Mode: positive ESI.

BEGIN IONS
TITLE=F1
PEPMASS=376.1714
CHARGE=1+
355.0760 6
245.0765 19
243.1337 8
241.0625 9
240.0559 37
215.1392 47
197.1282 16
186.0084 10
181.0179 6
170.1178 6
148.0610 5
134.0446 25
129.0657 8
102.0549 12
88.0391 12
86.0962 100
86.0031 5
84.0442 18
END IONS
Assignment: C15H26N3O8+; most likely C15H25N3O8 as [M+H]+. No structure assigned. Class: Polypeptides. Confidence 0.99. RT = 92 s.
Possible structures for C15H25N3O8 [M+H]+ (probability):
  Leu-Glu-Asp, CC(C)CC(N)C(=O)NC(CCC(=O)O)C(=O)NC(CC(=O)O)C(=O)O (0.43)
  Ile-Glu-Asp, CCC(C)C(N)C(=O)NC(CCC(=O)O)C(=O)NC(CC(=O)O)C(=O)O (0.03)
  something else (0.54)
Fragment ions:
  m/z 84.0442 C4H6NO+
  m/z 86.0962 C5H12N+
  m/z 88.0391 C3H6NO2+
  m/z 102.0549 C4H8NO2+
  m/z 129.0657 C5H9N2O2+
  m/z 134.0446 C4H8NO4+
  m/z 148.0610 C5H10NO4+
  m/z 170.1178 C9H16NO2+
  m/z 197.1282 C10H17N2O2+
  m/z 215.1392 C10H19N2O3+
  m/z 243.1337 C11H19N2O4+
  m/z 245.0765 C9H13N2O6+

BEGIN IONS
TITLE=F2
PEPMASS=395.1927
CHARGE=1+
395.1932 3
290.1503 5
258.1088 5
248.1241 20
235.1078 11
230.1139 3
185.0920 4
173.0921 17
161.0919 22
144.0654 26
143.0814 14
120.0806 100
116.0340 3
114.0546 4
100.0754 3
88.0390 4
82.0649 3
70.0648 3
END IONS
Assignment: C18H27N4O6+; most likely C18H26N4O6 as [M+H]+. No structure assigned. Confidence 0.98. RT = 78 s.
Fragment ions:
  m/z 120.0806 C8H10N+
  m/z 143.0814 C6H11N2O2+
  m/z 144.0654 C6H10NO3+
  m/z 161.0919 C6H13N2O3+
  m/z 173.0921 C7H13N2O3+
  m/z 185.0920 C8H13N2O3+
  m/z 235.1078 C12H15N2O3+
  m/z 248.1241 C9H18N3O5+
  m/z 258.1088 C10H16N3O5+
  m/z 290.1503 C15H20N3O3+
  m/z 395.1932 C18H27N4O6+ precursor

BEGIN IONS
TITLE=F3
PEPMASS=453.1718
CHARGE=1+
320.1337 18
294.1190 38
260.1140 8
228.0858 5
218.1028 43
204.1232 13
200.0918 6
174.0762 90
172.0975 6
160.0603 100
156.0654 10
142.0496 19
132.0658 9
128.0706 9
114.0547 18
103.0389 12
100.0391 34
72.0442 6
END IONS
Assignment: C17H29N2O12+; most likely C17H28N2O12 as [M+H]+. No structure assigned. Confidence 0.97. RT = 84 s.
Fragment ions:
  m/z 72.0442 C3H6NO+
  m/z 100.0391 C4H6NO2+
  m/z 103.0389 C4H7O3+
  m/z 114.0547 C5H8NO2+
  m/z 128.0706 C6H10NO2+
  m/z 132.0658 C5H10NO3+
  m/z 142.0496 C6H8NO3+
  m/z 156.0654 C7H10NO3+
  m/z 160.0603 C6H10NO4+
  m/z 174.0762 C7H12NO4+
  m/z 200.0918 C9H14NO4+
  m/z 204.1232 C9H18NO4+
  m/z 218.1028 C9H16NO5+
  m/z 228.0858 C10H14NO5+
  m/z 320.1337 C13H22NO8+

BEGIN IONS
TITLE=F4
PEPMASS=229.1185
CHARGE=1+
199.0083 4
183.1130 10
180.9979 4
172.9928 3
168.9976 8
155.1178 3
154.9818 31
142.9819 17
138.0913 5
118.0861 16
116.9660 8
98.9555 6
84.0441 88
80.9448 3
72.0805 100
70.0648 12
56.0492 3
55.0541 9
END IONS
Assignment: The ion is C10H17N2O4+. Class: Carboxylic acids and derivatives. Confidence 1.00. RT = 76 s.
Fragment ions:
  m/z 55.0541 C4H7+
  m/z 70.0648 C4H8N+
  m/z 72.0805 C4H10N+
  m/z 84.0441 C4H6NO+
  m/z 118.0861 C5H12NO2+
  m/z 138.0913 C8H12NO+ (loss of C2H5NO3)
  m/z 183.1130 C9H15N2O2+ (loss of CH2O2)

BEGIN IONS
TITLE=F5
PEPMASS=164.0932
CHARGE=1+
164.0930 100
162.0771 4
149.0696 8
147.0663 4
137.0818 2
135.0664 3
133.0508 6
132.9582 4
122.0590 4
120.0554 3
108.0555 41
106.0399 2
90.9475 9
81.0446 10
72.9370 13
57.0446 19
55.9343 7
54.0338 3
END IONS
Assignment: C7H10N5+; most likely C7H9N5 as [M+H]+. No structure assigned. Confidence 0.99. RT = 75 s.
Fragment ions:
  m/z 54.0338 C3H4N+
  m/z 57.0446 C2H5N2+
  m/z 81.0446 C4H5N2+ (loss of C3H5N3)
  m/z 106.0399 C5H4N3+ (loss of C2H6N2)
  m/z 108.0555 C5H6N3+ (loss of C2H4N2)
  m/z 120.0554 C6H6N3+ (loss of CH4N2)
  m/z 122.0590 C5H6N4+•
  m/z 133.0508 C6H5N4+ (loss of CH5N)
  m/z 135.0664 C6H7N4+ (loss of CH3N)
  m/z 137.0818 C6H9N4+ (loss of HCN)
  m/z 147.0663 C7H7N4+ (loss of NH3)
  m/z 149.0696 C6H7N5+•
  m/z 164.0930 C7H10N5+ precursor

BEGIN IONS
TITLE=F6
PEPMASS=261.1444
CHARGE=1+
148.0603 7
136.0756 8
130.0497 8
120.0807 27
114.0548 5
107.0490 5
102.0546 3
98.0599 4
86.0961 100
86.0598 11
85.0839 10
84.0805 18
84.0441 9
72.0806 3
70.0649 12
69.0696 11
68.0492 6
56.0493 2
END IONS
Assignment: Formula C11H20N2O5, ion [M+H]+. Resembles Leu-Glu (C(=O)(O)CCC(NC(=O)C(N)CC(C)C)C(=O)O) but not peak for peak; possibly an isomer. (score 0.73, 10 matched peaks). RT = 75 s.
Fragment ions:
  m/z 69.0696 C5H9+
  m/z 70.0649 C4H8N+
  m/z 72.0806 C4H10N+
  m/z 84.0441 C4H6NO+
  m/z 84.0805 C5H10N+
  m/z 86.0961 C5H12N+
  m/z 102.0546 C4H8NO2+
  m/z 107.0490 C7H7O+
  m/z 130.0497 C5H8NO3+
  m/z 136.0756 C8H10NO+
  m/z 148.0603 C5H10NO4+

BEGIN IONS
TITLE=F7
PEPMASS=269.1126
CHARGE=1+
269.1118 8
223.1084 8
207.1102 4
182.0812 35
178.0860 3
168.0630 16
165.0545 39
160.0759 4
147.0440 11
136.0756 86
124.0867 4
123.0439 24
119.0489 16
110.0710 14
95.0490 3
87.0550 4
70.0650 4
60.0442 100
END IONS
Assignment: Ser-Tyr, C12H16N2O5, [M+H]+, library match (level 2). SMILES NC(CO)C(=O)NC(Cc1ccc(O)cc1)C(=O)O. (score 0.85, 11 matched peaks). RT = 81 s.
Fragment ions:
  m/z 60.0442 C2H6NO+
  m/z 87.0550 C3H7N2O+
  m/z 119.0489 C8H7O+
  m/z 123.0439 C7H7O2+
  m/z 136.0756 C8H10NO+ tyrosine immonium
  m/z 147.0440 C9H7O2+
  m/z 160.0759 C10H10NO+
  m/z 165.0545 C9H9O3+ (piece *C(Cc1ccc(O)cc1)C(=O)O)
  m/z 178.0860 C10H12NO2+ (loss of C2H5NO3)
  m/z 182.0812 C9H12NO3+ (piece *NC(Cc1ccc(O)cc1)C(=O)O)
  m/z 269.1118 C12H17N2O5+ precursor

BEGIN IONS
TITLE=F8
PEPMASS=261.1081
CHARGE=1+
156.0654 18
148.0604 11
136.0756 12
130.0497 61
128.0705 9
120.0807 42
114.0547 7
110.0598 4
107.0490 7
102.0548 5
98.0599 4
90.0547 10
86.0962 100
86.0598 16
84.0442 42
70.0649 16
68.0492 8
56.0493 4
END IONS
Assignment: C10H17N2O6+; most likely C10H16N2O6 as [M+H]+. No structure assigned. Class: Carboxylic acids and derivatives. Confidence 0.99. RT = 80 s.
Possible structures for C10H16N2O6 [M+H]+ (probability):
  CC(=O)NC(CCC(=O)NC(C)C(=O)O)C(=O)O (in silico) (0.18)
  something else (0.82)
Fragment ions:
  m/z 68.0492 C4H6N+
  m/z 70.0649 C4H8N+
  m/z 84.0442 C4H6NO+
  m/z 86.0598 C4H8NO+
  m/z 86.0962 C5H12N+
  m/z 90.0547 C3H8NO2+
  m/z 98.0599 C5H8NO+
  m/z 102.0548 C4H8NO2+
  m/z 107.0490 C7H7O+
  m/z 114.0547 C5H8NO2+
  m/z 120.0807 C8H10N+
  m/z 128.0705 C6H10NO2+
  m/z 130.0497 C5H8NO3+
  m/z 136.0756 C8H10NO+
  m/z 148.0604 C5H10NO4+
  m/z 156.0654 C7H10NO3+

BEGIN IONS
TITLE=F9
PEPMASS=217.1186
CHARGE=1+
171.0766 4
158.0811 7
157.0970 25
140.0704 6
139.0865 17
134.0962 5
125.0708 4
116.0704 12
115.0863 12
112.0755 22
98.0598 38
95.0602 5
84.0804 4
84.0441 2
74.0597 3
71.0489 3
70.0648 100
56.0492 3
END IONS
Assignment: C9H17N2O4+; most likely C9H16N2O4 as [M+H]+. No structure assigned. Confidence 0.99. RT = 73 s.
Possible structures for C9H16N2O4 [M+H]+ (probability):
  2,5-Bis(acetylamino)pentanoic acid, CC(=O)NCCCC(NC(C)=O)C(=O)O (0.36)
  5-amino-2-(diacetylamino)pentanoic acid, CC(=O)N(C(C)=O)C(CCCN)C(=O)O (0.03)
  something else (0.61)
Fragment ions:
  m/z 70.0648 C4H8N+
  m/z 95.0602 C5H7N2+
  m/z 98.0598 C5H8NO+
  m/z 112.0755 C6H10NO+
  m/z 115.0863 C5H11N2O+
  m/z 116.0704 C5H10NO2+
  m/z 125.0708 C6H9N2O+ (loss of C3H8O3)
  m/z 139.0865 C7H11N2O+ (loss of C2H6O3)
  m/z 140.0704 C7H10NO2+ (loss of C2H7NO2)
  m/z 157.0970 C7H13N2O2+ (loss of C2H4O2)
  m/z 158.0811 C7H12NO3+ (loss of C2H5NO)

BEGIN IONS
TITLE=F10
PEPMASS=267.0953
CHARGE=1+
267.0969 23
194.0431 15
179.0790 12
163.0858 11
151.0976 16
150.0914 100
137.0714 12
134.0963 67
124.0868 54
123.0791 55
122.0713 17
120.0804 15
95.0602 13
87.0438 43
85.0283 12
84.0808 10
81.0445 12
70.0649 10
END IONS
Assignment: The ion is C10H16N2NaO5+. This ion alone may not settle the call. Confidence 0.92. RT = 76 s.
Fragment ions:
  m/z 70.0649 C4H8N+
  m/z 81.0445 C4H5N2+
  m/z 84.0808 C5H10N+
  m/z 85.0283 C4H5O2+
  m/z 87.0438 C4H7O2+
  m/z 95.0602 C5H7N2+
  m/z 120.0804 C8H10N+
  m/z 134.0963 C9H12N+
  m/z 137.0714 C7H9N2O+
  m/z 150.0914 C9H12NO+
  m/z 163.0858 C9H11N2O+
  m/z 179.0790 C7H12N2NaO2+ (loss of C3H4O3)
  m/z 267.0969 C10H16N2NaO5+ precursor

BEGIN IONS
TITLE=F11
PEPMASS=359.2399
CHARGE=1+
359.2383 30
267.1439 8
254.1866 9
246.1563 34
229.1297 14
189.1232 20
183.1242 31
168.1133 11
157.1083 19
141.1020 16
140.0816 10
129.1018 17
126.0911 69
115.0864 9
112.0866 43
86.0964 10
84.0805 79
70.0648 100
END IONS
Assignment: C15H31N6O4+; most likely C15H30N6O4 as [M+H]+. No structure assigned. Class: Polypeptides. Confidence 0.99. RT = 84 s.
Fragment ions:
  m/z 70.0648 C4H8N+
  m/z 84.0805 C5H10N+
  m/z 86.0964 C5H12N+
  m/z 112.0866 C5H10N3+
  m/z 115.0864 C5H11N2O+
  m/z 126.0911 C7H12NO+
  m/z 129.1018 C6H13N2O+
  m/z 140.0816 C6H10N3O+
  m/z 141.1020 C7H13N2O+
  m/z 157.1083 C6H13N4O+
  m/z 168.1133 C8H14N3O+
  m/z 183.1242 C8H15N4O+
  m/z 189.1232 C8H17N2O3+
  m/z 229.1297 C9H17N4O3+
  m/z 246.1563 C9H20N5O3+
  m/z 254.1866 C13H24N3O2+
  m/z 267.1439 C12H19N4O3+ (loss of C3H12N2O)
  m/z 359.2383 C15H31N6O4+ precursor

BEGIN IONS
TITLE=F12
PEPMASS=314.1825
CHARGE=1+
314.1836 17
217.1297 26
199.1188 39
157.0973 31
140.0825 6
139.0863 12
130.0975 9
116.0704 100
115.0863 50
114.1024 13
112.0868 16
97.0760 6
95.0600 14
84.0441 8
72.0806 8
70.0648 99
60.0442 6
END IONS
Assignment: C13H24N5O4+; most likely C13H23N5O4 as [M+H]+. No structure assigned. Confidence 0.99. RT = 86 s.
Possible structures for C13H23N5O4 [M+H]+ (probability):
  CC(=O)NC(CCCNC(=N)N)C(=O)N1CCCC1C(=O)O (in silico) (0.21)
  something else (0.79)
Fragment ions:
  m/z 60.0442 C2H6NO+
  m/z 70.0648 C4H8N+
  m/z 72.0806 C4H10N+
  m/z 84.0441 C4H6NO+
  m/z 95.0600 C5H7N2+
  m/z 97.0760 C5H9N2+
  m/z 112.0868 C5H10N3+
  m/z 114.1024 C5H12N3+
  m/z 115.0863 C5H11N2O+
  m/z 116.0704 C5H10NO2+
  m/z 130.0975 C5H12N3O+
  m/z 139.0863 C7H11N2O+
  m/z 140.0825 C6H10N3O+
  m/z 157.0973 C7H13N2O2+
  m/z 199.1188 C8H15N4O2+
  m/z 217.1297 C8H17N4O3+ (loss of C5H7NO)
  m/z 314.1836 C13H24N5O4+ precursor

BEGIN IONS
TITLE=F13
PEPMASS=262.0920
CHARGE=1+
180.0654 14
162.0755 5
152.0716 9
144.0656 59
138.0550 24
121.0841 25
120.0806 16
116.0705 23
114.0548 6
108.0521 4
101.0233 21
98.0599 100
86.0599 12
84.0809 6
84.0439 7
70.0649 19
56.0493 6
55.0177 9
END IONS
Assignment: The ion is C10H16NO7+. Confidence 1.00. RT = 92 s.
Fragment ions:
  m/z 55.0177 C3H3O+
  m/z 56.0493 C3H6N+
  m/z 70.0649 C4H8N+
  m/z 84.0439 C4H6NO+
  m/z 84.0809 C5H10N+
  m/z 86.0599 C4H8NO+
  m/z 98.0599 C5H8NO+
  m/z 101.0233 C4H5O3+
  m/z 114.0548 C5H8NO2+
  m/z 116.0705 C5H10NO2+
  m/z 120.0806 C8H10N+
  m/z 138.0550 C7H8NO2+
  m/z 144.0656 C6H10NO3+
  m/z 162.0755 C6H12NO4+
  m/z 180.0654 C9H10NO3+ (loss of CH6O4)

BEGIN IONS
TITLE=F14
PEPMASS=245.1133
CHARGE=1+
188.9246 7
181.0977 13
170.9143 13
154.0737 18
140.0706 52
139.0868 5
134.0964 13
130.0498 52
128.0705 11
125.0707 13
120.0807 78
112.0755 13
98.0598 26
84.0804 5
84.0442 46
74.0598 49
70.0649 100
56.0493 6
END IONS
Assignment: The ion is C10H17N2O5+. Confidence 0.93. RT = 76 s.
Fragment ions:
  m/z 56.0493 C3H6N+
  m/z 70.0649 C4H8N+
  m/z 74.0598 C3H8NO+
  m/z 84.0442 C4H6NO+
  m/z 84.0804 C5H10N+
  m/z 98.0598 C5H8NO+
  m/z 112.0755 C6H10NO+
  m/z 120.0807 C8H10N+
  m/z 125.0707 C6H9N2O+
  m/z 128.0705 C6H10NO2+
  m/z 130.0498 C5H8NO3+
  m/z 134.0964 C9H12N+
  m/z 139.0868 C7H11N2O+
  m/z 140.0706 C7H10NO2+
  m/z 154.0737 C7H10N2O2+•
  m/z 181.0977 C9H13N2O2+ (loss of CH2O2 + H2O)

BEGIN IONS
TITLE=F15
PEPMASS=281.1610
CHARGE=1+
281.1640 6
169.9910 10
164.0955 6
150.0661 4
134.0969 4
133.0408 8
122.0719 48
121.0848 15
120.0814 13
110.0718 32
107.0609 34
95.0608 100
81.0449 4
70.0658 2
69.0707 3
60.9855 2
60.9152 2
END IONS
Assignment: C13H21N4O3+; most likely C13H20N4O3 as [M+H]+. No structure assigned. Confidence 0.95. RT = 82 s.
Fragment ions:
  m/z 95.0608 C5H7N2+
  m/z 107.0609 C6H7N2+
  m/z 110.0718 C5H8N3+
  m/z 120.0814 C8H10N+
  m/z 121.0848 C5H13O3+
  m/z 122.0719 C6H8N3+
  m/z 134.0969 C9H12N+

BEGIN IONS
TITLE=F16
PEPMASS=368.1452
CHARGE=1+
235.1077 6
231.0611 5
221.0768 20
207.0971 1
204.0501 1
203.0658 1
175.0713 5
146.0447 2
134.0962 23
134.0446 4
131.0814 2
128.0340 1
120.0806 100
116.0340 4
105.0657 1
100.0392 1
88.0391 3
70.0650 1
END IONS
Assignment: C16H22N3O7+; most likely C16H21N3O7 as [M+H]+. No structure assigned. Confidence 0.99. RT = 74 s.
Possible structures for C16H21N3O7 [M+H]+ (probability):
  Phe-Ser-Asp, NC(Cc1ccccc1)C(=O)NC(CO)C(=O)NC(CC(=O)O)C(=O)O (0.06)
  NC(Cc1ccccc1)C(=O)NC(CNC(CC(=O)O)C(=O)O)C(=O)O (in silico) (0.05)
  something else (0.89)
Fragment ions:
  m/z 120.0806 C8H10N+
  m/z 134.0962 C9H12N+
  m/z 175.0713 C6H11N2O4+
  m/z 221.0768 C7H13N2O6+
  m/z 231.0611 C8H11N2O6+
  m/z 235.1077 C12H15N2O3+

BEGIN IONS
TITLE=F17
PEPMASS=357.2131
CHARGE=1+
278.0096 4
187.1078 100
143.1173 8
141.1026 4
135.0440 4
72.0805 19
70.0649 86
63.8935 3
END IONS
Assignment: C16H29N4O5+; most likely C16H28N4O5 as [M+H]+. No structure assigned. Confidence 1.00. RT = 88 s.
Possible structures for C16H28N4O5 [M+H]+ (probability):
  CC(NC(=O)C1CCCN1C(=O)C(C)NC(=O)C(N)C(C)C)C(=O)O (0.48)
  CC(N)C(=O)NC(C(=O)N1CCCC1C(=O)NC(C)C(=O)O)C(C)C (0.15)
  something else (0.37)
Fragment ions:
  m/z 70.0649 C4H8N+
  m/z 72.0805 C4H10N+
  m/z 135.0440 C8H7O2+
  m/z 141.1026 C7H13N2O+
  m/z 143.1173 C7H15N2O+
  m/z 187.1078 C8H15N2O3+

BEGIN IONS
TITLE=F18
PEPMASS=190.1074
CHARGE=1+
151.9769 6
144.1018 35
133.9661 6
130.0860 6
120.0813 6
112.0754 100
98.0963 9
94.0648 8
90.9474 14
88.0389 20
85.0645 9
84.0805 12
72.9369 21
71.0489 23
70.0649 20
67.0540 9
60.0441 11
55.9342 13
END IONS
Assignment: The ion is C8H16NO4+. Confidence 1.00. RT = 83 s.
Fragment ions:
  m/z 60.0441 C2H6NO+
  m/z 67.0540 C5H7+
  m/z 70.0649 C4H8N+
  m/z 71.0489 C4H7O+
  m/z 84.0805 C5H10N+
  m/z 85.0645 C5H9O+
  m/z 88.0389 C3H6NO2+
  m/z 94.0648 C6H8N+ (loss of C2H8O4)
  m/z 98.0963 C6H12N+ (loss of C2H4O4)
  m/z 112.0754 C6H10NO+ (loss of C2H6O3)
  m/z 130.0860 C6H12NO2+ (loss of C2H4O2)
  m/z 144.1018 C7H14NO2+ (loss of CH2O2)

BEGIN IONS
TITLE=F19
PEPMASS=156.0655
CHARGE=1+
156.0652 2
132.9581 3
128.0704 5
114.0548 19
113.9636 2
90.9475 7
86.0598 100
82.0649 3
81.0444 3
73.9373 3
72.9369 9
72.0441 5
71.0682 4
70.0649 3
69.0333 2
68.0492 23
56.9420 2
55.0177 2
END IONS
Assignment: The ion is C7H10NO3+. Confidence 1.00. RT = 75 s.
Fragment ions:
  m/z 68.0492 C4H6N+ (loss of C3H4O3)
  m/z 72.0441 C3H6NO+ (loss of C4H4O2)
  m/z 86.0598 C4H8NO+ (loss of C3H2O2)
  m/z 114.0548 C5H8NO2+ (loss of C2H2O)
  m/z 128.0704 C6H10NO2+ (loss of CO)
  m/z 156.0652 C7H10NO3+ precursor

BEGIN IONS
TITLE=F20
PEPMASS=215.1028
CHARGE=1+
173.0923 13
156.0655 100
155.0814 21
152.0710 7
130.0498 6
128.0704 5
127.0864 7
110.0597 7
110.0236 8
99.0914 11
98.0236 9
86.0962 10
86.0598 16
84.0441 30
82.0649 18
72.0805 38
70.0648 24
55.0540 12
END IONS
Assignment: The ion is C9H15N2O4+. Confidence 1.00. RT = 74 s.
Fragment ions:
  m/z 55.0540 C4H7+
  m/z 70.0648 C4H8N+
  m/z 72.0805 C4H10N+
  m/z 82.0649 C5H8N+
  m/z 84.0441 C4H6NO+
  m/z 86.0598 C4H8NO+
  m/z 86.0962 C5H12N+
  m/z 98.0236 C4H4NO2+
  m/z 99.0914 C5H11N2+
  m/z 110.0236 C5H4NO2+
  m/z 110.0597 C6H8NO+
  m/z 127.0864 C6H11N2O+ (loss of C3H4O3)
  m/z 128.0704 C6H10NO2+ (loss of C3H5NO2)
  m/z 130.0498 C5H8NO3+ (loss of C4H7NO)
  m/z 152.0710 C8H10NO2+ (loss of CH5NO2)
  m/z 155.0814 C7H11N2O2+ (loss of C2H4O2)
  m/z 156.0655 C7H10NO3+ (loss of C2H5NO)
  m/z 173.0923 C7H13N2O3+ (loss of C2H2O)

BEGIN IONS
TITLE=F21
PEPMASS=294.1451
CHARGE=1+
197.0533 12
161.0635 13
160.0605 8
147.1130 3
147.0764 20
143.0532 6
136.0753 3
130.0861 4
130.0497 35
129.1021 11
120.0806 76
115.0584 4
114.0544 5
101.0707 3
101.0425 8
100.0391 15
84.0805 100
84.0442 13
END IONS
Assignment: [M+H]+ of C14H19N3O4: Phe-Gln, NC(=O)CCC(NC(=O)C(N)Cc1ccccc1)C(=O)O, or an isomer much like it. Confidence 0.91. RT = 92 s.
Possible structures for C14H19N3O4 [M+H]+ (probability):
  Phe-Gln, NC(=O)CCC(NC(=O)C(N)Cc1ccccc1)C(=O)O (0.91)
  something else (0.09)
Fragment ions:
  m/z 84.0442 C4H6NO+
  m/z 84.0805 C5H10N+
  m/z 100.0391 C4H6NO2+
  m/z 114.0544 C5H8NO2+
  m/z 120.0806 C8H10N+
  m/z 129.1021 C6H13N2O+
  m/z 130.0497 C5H8NO3+
  m/z 147.0764 C5H11N2O3+
  m/z 160.0605 C6H10NO4+

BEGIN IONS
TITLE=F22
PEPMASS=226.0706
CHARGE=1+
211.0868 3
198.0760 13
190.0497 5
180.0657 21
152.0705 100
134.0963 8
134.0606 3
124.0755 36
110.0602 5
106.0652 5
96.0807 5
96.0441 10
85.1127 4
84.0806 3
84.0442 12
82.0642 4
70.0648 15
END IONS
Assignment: The ion is C10H12NO5+. Confidence 1.00. RT = 92 s.
Fragment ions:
  m/z 70.0648 C4H8N+
  m/z 84.0442 C4H6NO+
  m/z 96.0441 C5H6NO+
  m/z 96.0807 C6H10N+
  m/z 106.0652 C7H8N+
  m/z 110.0602 C6H8NO+
  m/z 124.0755 C7H10NO+
  m/z 152.0705 C8H10NO2+ (loss of C2H2O3)
  m/z 180.0657 C9H10NO3+ (loss of CH2O2)
  m/z 190.0497 C10H8NO3+ (loss of 2 H2O)
  m/z 198.0760 C9H12NO4+ (loss of CO)

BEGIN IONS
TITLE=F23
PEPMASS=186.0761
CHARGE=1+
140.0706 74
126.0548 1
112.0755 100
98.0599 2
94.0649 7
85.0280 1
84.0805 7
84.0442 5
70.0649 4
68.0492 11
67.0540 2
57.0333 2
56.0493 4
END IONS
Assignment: The ion is C8H12NO4+. Confidence 1.00. RT = 80 s.
Fragment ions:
  m/z 68.0492 C4H6N+
  m/z 84.0442 C4H6NO+
  m/z 84.0805 C5H10N+
  m/z 94.0649 C6H8N+ (loss of C2H4O4)
  m/z 112.0755 C6H10NO+ (loss of C2H2O3)
  m/z 140.0706 C7H10NO2+ (loss of CH2O2)

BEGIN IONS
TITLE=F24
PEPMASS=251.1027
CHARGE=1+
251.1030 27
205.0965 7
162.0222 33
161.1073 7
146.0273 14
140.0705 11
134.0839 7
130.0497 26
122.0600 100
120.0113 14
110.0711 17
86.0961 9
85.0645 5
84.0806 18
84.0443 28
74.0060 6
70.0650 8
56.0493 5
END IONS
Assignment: The ion is C12H15N2O4+. Confidence 1.00. RT = 75 s.
Fragment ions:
  m/z 56.0493 C3H6N+
  m/z 70.0650 C4H8N+
  m/z 84.0443 C4H6NO+
  m/z 84.0806 C5H10N+
  m/z 85.0645 C5H9O+
  m/z 122.0600 C7H8NO+
  m/z 130.0497 C5H8NO3+
  m/z 140.0705 C7H10NO2+
  m/z 161.1073 C10H13N2+ (loss of C2H2O4)
  m/z 205.0965 C11H13N2O2+ (loss of CH2O2)
  m/z 251.1030 C12H15N2O4+ precursor

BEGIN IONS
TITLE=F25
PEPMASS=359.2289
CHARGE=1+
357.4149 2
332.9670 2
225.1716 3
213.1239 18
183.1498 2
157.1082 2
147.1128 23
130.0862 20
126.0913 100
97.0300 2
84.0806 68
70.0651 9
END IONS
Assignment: C16H31N4O5+; most likely C16H30N4O5 as [M+H]+. No structure assigned. Confidence 0.97. RT = 78 s.
Possible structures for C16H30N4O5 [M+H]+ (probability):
  CC(=O)NCCCCC(NC(C)=O)C(=O)NCCCCC(N)C(=O)O (in silico) (0.15)
  CC(=O)NCCCCC(NC(C)=O)C(=O)NC(CCCCN)C(=O)O (in silico) (0.07)
  something else (0.78)
Fragment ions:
  m/z 70.0651 C4H8N+
  m/z 84.0806 C5H10N+
  m/z 126.0913 C7H12NO+
  m/z 130.0862 C6H12NO2+
  m/z 147.1128 C6H15N2O2+
  m/z 213.1239 C10H17N2O3+

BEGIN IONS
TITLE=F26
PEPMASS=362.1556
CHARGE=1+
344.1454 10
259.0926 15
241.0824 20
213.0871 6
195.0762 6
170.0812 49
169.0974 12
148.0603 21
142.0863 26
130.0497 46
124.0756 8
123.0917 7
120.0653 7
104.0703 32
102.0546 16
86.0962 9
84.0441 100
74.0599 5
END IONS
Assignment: C14H24N3O8+; most likely C14H23N3O8 as [M+H]+. No structure assigned. Confidence 1.00. RT = 79 s.
Fragment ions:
  m/z 74.0599 C3H8NO+
  m/z 84.0441 C4H6NO+
  m/z 86.0962 C5H12N+
  m/z 102.0546 C4H8NO2+
  m/z 104.0703 C4H10NO2+
  m/z 120.0653 C4H10NO3+
  m/z 123.0917 C7H11N2+
  m/z 124.0756 C7H10NO+
  m/z 130.0497 C5H8NO3+
  m/z 142.0863 C7H12NO2+
  m/z 148.0603 C5H10NO4+
  m/z 169.0974 C8H13N2O2+
  m/z 170.0812 C8H12NO3+
  m/z 195.0762 C9H11N2O3+
  m/z 213.0871 C9H13N2O4+
  m/z 241.0824 C10H13N2O5+
  m/z 259.0926 C10H15N2O6+
  m/z 344.1454 C14H22N3O7+ (loss of H2O)

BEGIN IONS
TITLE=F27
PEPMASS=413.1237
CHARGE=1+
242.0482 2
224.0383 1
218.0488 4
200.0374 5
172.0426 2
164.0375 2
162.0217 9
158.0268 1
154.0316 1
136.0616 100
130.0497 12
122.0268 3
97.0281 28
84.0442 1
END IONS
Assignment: C15H21N6O6S+; most likely C15H20N6O6S as [M+H]+. No structure assigned. Confidence 0.99. RT = 82 s.
Possible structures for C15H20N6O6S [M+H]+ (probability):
  CC(=O)NC(CSCC1OC(n2cnc3c(N)ncnc32)C(O)C1O)C(=O)O (in silico) (0.22)
  something else (0.78)
Fragment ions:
  m/z 97.0281 C5H5O2+
  m/z 130.0497 C5H8NO3+
  m/z 136.0616 C5H6N5+
  m/z 162.0217 C5H8NO3S+
  m/z 200.0374 C8H10NO3S+

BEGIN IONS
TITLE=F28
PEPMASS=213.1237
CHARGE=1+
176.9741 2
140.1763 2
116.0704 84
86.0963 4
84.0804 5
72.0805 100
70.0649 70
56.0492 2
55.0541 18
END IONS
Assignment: The ion is C10H17N2O3+. Confidence 1.00. RT = 89 s.
Fragment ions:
  m/z 55.0541 C4H7+
  m/z 70.0649 C4H8N+
  m/z 72.0805 C4H10N+
  m/z 84.0804 C5H10N+
  m/z 86.0963 C5H12N+
  m/z 116.0704 C5H10NO2+ (loss of C5H7NO)

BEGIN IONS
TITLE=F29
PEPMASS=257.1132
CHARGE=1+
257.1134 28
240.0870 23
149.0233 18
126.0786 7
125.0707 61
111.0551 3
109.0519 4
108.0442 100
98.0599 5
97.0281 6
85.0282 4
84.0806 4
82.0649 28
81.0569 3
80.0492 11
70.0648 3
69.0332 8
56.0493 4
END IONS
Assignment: The ion is C11H17N2O5+. Confidence 1.00. RT = 73 s.
Fragment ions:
  m/z 69.0332 C4H5O+
  m/z 80.0492 C5H6N+
  m/z 82.0649 C5H8N+
  m/z 84.0806 C5H10N+
  m/z 97.0281 C5H5O2+
  m/z 98.0599 C5H8NO+
  m/z 108.0442 C6H6NO+
  m/z 125.0707 C6H9N2O+
  m/z 149.0233 C8H5O3+
  m/z 240.0870 C11H14NO5+ (loss of NH3)
  m/z 257.1134 C11H17N2O5+ precursor

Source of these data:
Organism or sample type: Amycolatopsis japonicum
Mass spectrometer: Orbitrap ID-X
Study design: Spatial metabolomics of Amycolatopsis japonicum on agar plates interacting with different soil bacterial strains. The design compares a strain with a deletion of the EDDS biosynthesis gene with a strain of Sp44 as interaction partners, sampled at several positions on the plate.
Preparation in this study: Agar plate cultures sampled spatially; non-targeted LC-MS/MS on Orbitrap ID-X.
Setting: agar plate
Project: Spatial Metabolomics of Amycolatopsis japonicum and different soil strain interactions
